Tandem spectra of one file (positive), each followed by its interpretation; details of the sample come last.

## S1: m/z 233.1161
233.116 (38) C14H17O3+ precursor
215.142 (5)
205.121 (71) C13H17O2+ (CO lost)
187.147 (5)
177.090 (4)
173.132 (8)
173.096 (11) C12H13O+ (C2H4O2 lost)
149.059 (100) C9H9O2+ (C5H8O lost)
145.101 (8) C11H13+ (C3H4O3 lost)
121.028 (19) C7H5O2+
Identity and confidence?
The ion is C14H17O3+. Class: Organooxygen compounds. (p = 1.00). Retention time: 9.6 min.

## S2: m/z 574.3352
539.299 (100) C32H43O7+ (H2O + NH3 lost)
521.289 (58) C32H41O6+ (2 H2O + NH3 lost)
511.304 (22) C31H43O6+ (CH5NO2 lost)
503.280 (18)
481.258 (29) C29H37O6+ (C3H11NO2 lost)
329.173 (31) C20H25O4+
285.147 (28) C18H21O3+
267.137 (12) C18H19O2+
187.111 (18) C13H15O+
133.101 (11) C10H13+
What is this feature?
C32H48NO8+; most likely C32H44O8 as [M+NH4]+. No structure assigned. (p = 0.94). Retention time: 9.6 min.

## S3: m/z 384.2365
367.211 (22) C20H31O6+ (NH3 lost)
349.200 (69) C20H29O5+ (H2O + NH3 lost)
303.194 (100) C19H27O3+ (CH7NO3 lost)
293.208 (10)
279.194 (11) C17H27O3+
233.189 (10) C16H25O+
207.101 (9) C12H15O3+
189.091 (18) C12H13O2+
135.080 (10) C9H11O+
88.075 (12)
Which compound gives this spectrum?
The ion is C20H34NO6+. (p = 1.00). Retention time: 9.6 min.

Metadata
Source given for the study: environmental samples
Instrument: Q Exactive
Material: soil dissolved organic matter
Method: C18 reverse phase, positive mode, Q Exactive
Setting: Amazon rain-forest soil
Extract: solid phase extraction (PPL), methanol
Study: Soil DOM
